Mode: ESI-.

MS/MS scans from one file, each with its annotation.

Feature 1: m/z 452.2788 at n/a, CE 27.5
78.9591	199	O3P-
140.0124	55	C2H7NO4P-
196.0384	98	C5H11NO5P-
255.2333	999	C16H31O2-
256.2366	74
452.2786	221	C21H43NO7P- precursor
Assignment: Level 3: LPE 16:0 | C21H44NO7P | [M-H]-.

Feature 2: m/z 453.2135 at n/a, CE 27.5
59.0139	577	C2H3O2-
71.0139	181	C3H3O2-
73.0295	189	C3H5O2-
85.0296	80	C4H5O2-
89.0247	87	C3H5O3-
101.0245	200	C4H5O3-
113.0246	72	C5H5O3-
231.1391	258	C15H19O2-
411.2026	540	C21H31O8- (loss of C2H2O)
453.2135	999	C23H33O9- precursor
Assignment: The ion is C23H33O9-.

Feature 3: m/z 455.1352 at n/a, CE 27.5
72.9932	999	C2HO3-
97.0660	117	C6H9O-
133.0297	283	C8H5O2-
161.0247	964	C9H5O3-
187.0768	320	C12H11O2-
190.0640	92
219.1031	285	C13H15O3-
231.1027	190	C14H15O3-
275.0931	120	C15H15O5-
293.1033	950	C15H17O6-
Assignment: The ion is C24H23O9-.

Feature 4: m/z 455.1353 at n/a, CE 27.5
59.0138	186	C2H3O2-
72.9931	755	C2HO3-
133.0297	268	C8H5O2-
135.0453	137	C8H7O2-
161.0246	999	C9H5O3-
187.0765	254	C12H11O2-
219.1028	193	C13H15O3-
231.1028	144	C14H15O3-
275.0930	135	C15H15O5-
293.1034	900	C15H17O6-
Assignment: The ion is C24H23O9-.

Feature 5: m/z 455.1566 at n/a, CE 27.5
57.0345	999	C3H5O-
59.0138	969	C2H3O2-
81.0346	32
99.0453	931	C5H7O2-
101.0245	137	C4H5O3-
125.0246	355	C6H5O3-
Assignment: C21H27O11-; most likely C21H28O11 as [M-H]-. No structure assigned. Class: Saccharolipids.

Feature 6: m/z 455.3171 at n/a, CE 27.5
59.0137	6	C2H3O2-
72.9931	11	C2HO3-
99.9260	5
133.0297	20	C8H5O2-
135.0455	10	C8H7O2-
151.0402	8	C8H7O3-
161.0245	42	C9H5O3-
178.0273	6	C9H6O4-•
391.3017	7	C28H39O- (loss of CH2O2 + H2O)
455.3170	999	C29H43O4- precursor
Assignment: Best ion formula, uncertain: C29H43O4-.

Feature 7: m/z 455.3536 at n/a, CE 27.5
72.9931	6	C2HO3-
99.9259	7
161.0250	20	C9H5O3-
455.3534	999	C30H47O3- precursor
Assignment: The ion is C30H47O3-.

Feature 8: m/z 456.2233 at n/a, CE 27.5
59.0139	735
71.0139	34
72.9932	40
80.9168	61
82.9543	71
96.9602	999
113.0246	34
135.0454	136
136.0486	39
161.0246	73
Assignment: No confident match or formula.

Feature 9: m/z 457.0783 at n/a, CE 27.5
59.0138	297	C2H3O2-
87.0089	166	C3H3O3-
112.9883	239	C4HO4-
119.0504	491	C8H7O-
135.0454	564	C8H7O2-
149.0093	360	C4H5O6-
161.0246	306	C9H5O3-
163.0403	999	C9H7O3-
179.0351	322	C9H7O4-
295.0459	291	C13H11O8-
Assignment: The ion is C22H17O11-.

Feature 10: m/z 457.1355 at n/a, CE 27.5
59.0139	193	C2H3O2-
133.0297	346	C8H5O2-
135.0454	499	C8H7O2-
161.0246	999	C9H5O3-
175.0402	202	C10H7O3-
179.0351	618	C9H7O4-
221.0458	302	C11H9O5-
251.0562	349	C12H11O6-
281.0669	585	C13H13O7-
341.0877	178	C15H17O9-
Assignment: The ion is C20H25O12-.

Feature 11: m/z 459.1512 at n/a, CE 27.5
59.0139	132	C2H3O2-
71.0138	83	C3H3O2-
117.0348	268	C8H5O-
119.0504	251	C8H7O-
133.0297	180	C8H5O2-
145.0297	999	C9H5O2-
161.0246	619	C9H5O3-
163.0403	394	C9H7O3-
205.0507	77	C11H9O4-
459.1510	991	C20H27O12- precursor
Assignment: C20H27O12-; most likely C20H28O12 as [M-H]-. No structure assigned.
Chance of each structure for C20H28O12 [M-H]-: 0.22 O=C(C=Cc1ccc(O)cc1)OCC1OC(OCC(O)C(O)C(O)CO)C(O)C(O)C1O (in silico); 0.78 something else

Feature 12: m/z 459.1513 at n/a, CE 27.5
59.0139	158	C2H3O2-
71.0138	84	C3H3O2-
101.0246	58	C4H5O3-
132.0221	177
134.0376	384	C8H6O2-•
149.0614	57	C9H9O2-
160.0169	837
175.0403	999	C10H7O3-
193.0509	462	C10H9O4-
459.1510	755	C20H27O12- precursor
Assignment: C20H27O12-; most likely C20H28O12 as [M-H]-. No structure assigned. Class: Fatty Acyls.
Chance of each structure for C20H28O12 [M-H]-: 0.19 COc1cc(C=CC(=O)OCC2OC(OCC(O)C(O)CO)C(O)C(O)C2O)ccc1O (in silico); 0.81 something else

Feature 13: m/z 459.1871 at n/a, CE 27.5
59.0139	999	C2H3O2-
71.0139	60	C3H3O2-
121.0295	48	C7H5O2-
160.0166	83
166.0636	143	C9H10O3-•
175.0403	120	C10H7O3-
181.0874	159	C10H13O3-
193.0504	45	C10H9O4-
208.0743	125	C11H12O4-•
223.0977	161	C12H15O4-
Assignment: C21H31O11-; most likely C21H32O11 as [M-H]-. No structure assigned.

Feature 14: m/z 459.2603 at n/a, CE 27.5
59.0138	558	C2H3O2-
71.0139	189	C3H3O2-
73.0296	82	C3H5O2-
85.0295	81	C4H5O2-
101.0246	108	C4H5O3-
113.0246	61	C5H5O3-
255.1969	279	C15H27O3-
399.2393	176	C21H35O7- (loss of C2H4O2)
417.2497	486	C21H37O8- (loss of C2H2O)
459.2604	999	C23H39O9- precursor
Assignment: The ion is C23H39O9-.

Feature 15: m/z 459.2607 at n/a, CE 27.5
59.0139	350	C2H3O2-
71.0139	167	C3H3O2-
73.0295	67	C3H5O2-
85.0295	58	C4H5O2-
101.0245	68	C4H5O3-
255.1968	250	C15H27O3-
399.2387	154	C21H35O7- (loss of C2H4O2)
417.2499	418	C21H37O8- (loss of C2H2O)
418.2531	46
459.2607	999	C23H39O9- precursor
Assignment: The ion is C23H39O9-.

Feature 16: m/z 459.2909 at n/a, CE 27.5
107.0504	319	C7H7O-
163.1130	999	C11H15O-
164.1162	48
283.1703	219	C19H23O2-
295.1709	132	C20H23O2-
459.2908	429	C31H39O3- precursor
Assignment: C31H39O3-; most likely C31H40O3 as [M-H]-. No structure assigned.
Chance of each structure for C31H40O3 [M-H]-: 0.48 Cc1cc(Cc2cc(C)cc(C(C)(C)C)c2O)c(O)c(Cc2cc(C)cc(C(C)(C)C)c2O)c1; 0.05 CCCCc1cc(C)cc(Cc2cc(C)cc(Cc3cc(C)cc(CCCC)c3O)c2O)c1O; 0.47 something else

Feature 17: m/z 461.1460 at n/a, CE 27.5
112.9882	204	C4HO4-
117.0348	219	C8H5O-
119.0504	358	C8H7O-
123.0454	825	C7H7O2-
145.0297	999	C9H5O2-
153.0559	758	C8H9O3-
163.0403	331	C9H7O3-
203.0352	145	C11H7O4-
277.0355	145	C13H9O7-
307.0827	722	C15H15O7-
Assignment: The ion is C23H25O10-. Class: Cinnamic acids and derivatives.

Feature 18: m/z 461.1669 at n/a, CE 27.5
59.0139	295	C2H3O2-
71.0139	414	C3H3O2-
85.0296	448	C4H5O2-
89.0246	169	C3H5O3-
95.0140	183	C5H3O2-
101.0245	93	C4H5O3-
113.0247	874	C5H5O3-
135.0454	543	C8H7O2-
137.0246	147
461.1681	999	C20H29O12- precursor
Assignment: C20H30O12, seen as [M-H]-. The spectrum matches Verbasoside, O1C(C)C(O)C(O)C(O)C1OC1C(O)C(CO)OC(OCCc2ccc(O)c(O)c2)C1O (MSI level 2). A positional isomer or stereoisomer could give the same spectrum.

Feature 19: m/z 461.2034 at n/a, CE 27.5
59.0139	999	C2H3O2-
71.0139	98	C3H3O2-
73.0295	50	C3H5O2-
101.0245	47	C4H5O3-
113.0245	43	C5H5O3-
135.0455	85	C8H7O2-
137.0975	164	C9H13O-
161.0459	81	C6H9O5-
179.1079	151	C11H15O2-
221.1185	193	C13H17O3-
Assignment: The ion is C21H33O11-.

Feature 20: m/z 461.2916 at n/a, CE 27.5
70.9090	13
96.9603	18
381.2807	20	C26H37O2- (loss of CH4O4)
397.2750	12	C26H37O3- (loss of CH2O2 + H2O)
399.2899	94	C26H39O3- (loss of CH2O3)
400.2933	14
415.2865	66	C26H39O4- (loss of CH2O2)
417.3021	16	C26H41O4- (loss of CO2)
443.2812	68	C27H39O5- (loss of H2O)
461.2914	999	C27H41O6- precursor
Assignment: The ion is C27H41O6-.

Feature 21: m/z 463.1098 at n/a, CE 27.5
123.0089	67
124.0167	269	C6H4O3-•
125.0247	227	C6H5O3-
149.9960	349
168.0065	862	C7H4O5-•
169.0128	55
331.0683	29
463.1096	999	C18H23O14- precursor
Assignment: C18H23O14-; most likely C18H24O14 as [M-H]-. No structure assigned.

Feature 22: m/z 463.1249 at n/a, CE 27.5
59.0138	58	C2H3O2-
95.0140	46	C5H3O2-
107.0138	36
109.0297	35
125.0247	82	C6H5O3-
135.0454	41	C8H7O2-
149.9960	803
151.0038	122
355.0674	999	C15H15O10-
356.0715	48
Assignment: Best ion formula, uncertain: C22H23O11-.

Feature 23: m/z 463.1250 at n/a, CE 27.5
59.0139	223	C2H3O2-
93.0347	436	C6H5O-
119.0504	999	C8H7O-
137.0246	908	C7H5O3-
163.0403	787	C9H7O3-
179.0351	290	C9H7O4-
181.0508	222	C9H9O4-
239.0549	202
343.1037	795	C15H19O9-
463.1250	690	C22H23O11- precursor
Assignment: C22H23O11-; most likely C22H24O11 as [M-H]-. No structure assigned.

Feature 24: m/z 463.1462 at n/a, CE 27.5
59.0139	385	C2H3O2-
71.0139	311	C3H3O2-
73.0295	134	C3H5O2-
85.0296	146	C4H5O2-
101.0246	287	C4H5O3-
121.0297	292	C7H5O2-
153.0560	305	C8H9O3-
197.0457	999	C9H9O5-
331.1762	278	C16H27O7-
463.1459	889	C19H27O13- precursor
Assignment: The ion is C19H27O13-.

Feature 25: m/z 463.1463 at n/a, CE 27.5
59.0139	343	C2H3O2-
71.0138	114	C3H3O2-
101.0244	82	C4H5O3-
108.0219	81
123.0454	364	C7H7O2-
152.0117	111	C7H4O4-•
167.0351	999	C8H7O4-
209.0457	504	C10H9O5-
269.0668	146	C12H13O7-
463.1469	603	C19H27O13- precursor
Assignment: C19H27O13-; most likely C19H28O13 as [M-H]-. No structure assigned. Class: Tannins.

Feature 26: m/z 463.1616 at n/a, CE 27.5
87.0088	110	C3H3O3-
112.9883	770	C4HO4-
119.0504	999	C8H7O-
145.0296	233	C9H5O2-
147.0455	192	C9H7O2-
163.0403	855	C9H7O3-
175.0402	118	C10H7O3-
185.1185	162	C10H17O3-
203.0353	490	C11H7O4-
277.0357	603	C13H9O7-
Assignment: C23H27O10-; most likely C23H28O10 as [M-H]-. No structure assigned.

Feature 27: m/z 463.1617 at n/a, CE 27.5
59.0138	281	C2H3O2-
87.0088	161	C3H3O3-
112.9882	648	C4HO4-
119.0504	999	C8H7O-
145.0296	271	C9H5O2-
163.0403	733	C9H7O3-
185.1184	679	C10H17O3-
203.0352	487	C11H7O4-
277.0357	462	C13H9O7-
317.1244	250	C14H21O8-
Assignment: The ion is C23H27O10-.

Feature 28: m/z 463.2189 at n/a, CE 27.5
59.0139	210	C2H3O2-
71.0139	388	C3H3O2-
73.0295	188	C3H5O2-
85.0296	185	C4H5O2-
99.0089	77	C4H3O3-
101.0245	324	C4H5O3-
113.0246	160	C5H5O3-
161.0457	221	C6H9O5-
331.1764	294	C16H27O7-
463.2188	999	C21H35O11- precursor
Assignment: C21H35O11-; most likely C21H36O11 as [M-H]-. No structure assigned.

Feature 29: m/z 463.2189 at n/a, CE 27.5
59.0138	272	C2H3O2-
71.0139	505	C3H3O2-
73.0295	216	C3H5O2-
83.0139	92	C4H3O2-
85.0296	277	C4H5O2-
101.0245	438	C4H5O3-
113.0246	223	C5H5O3-
131.0352	147	C5H7O4-
161.0457	416	C6H9O5-
331.1764	999	C16H27O7-
Assignment: C21H35O11-; most likely C21H36O11 as [M-H]-. No structure assigned.

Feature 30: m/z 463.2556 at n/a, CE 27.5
59.0139	410	C2H3O2-
71.0139	130	C3H3O2-
85.0296	40	C4H5O2-
101.0244	59	C4H5O3-
135.0456	42	C8H7O2-
221.1914	112	C15H25O-
265.1811	93	C16H25O3-
283.1920	120	C16H27O4-
301.2023	132	C16H29O5-
463.2553	999	C22H39O10- precursor
Assignment: C22H39O10-; most likely C22H40O10 as [M-H]-. No structure assigned.
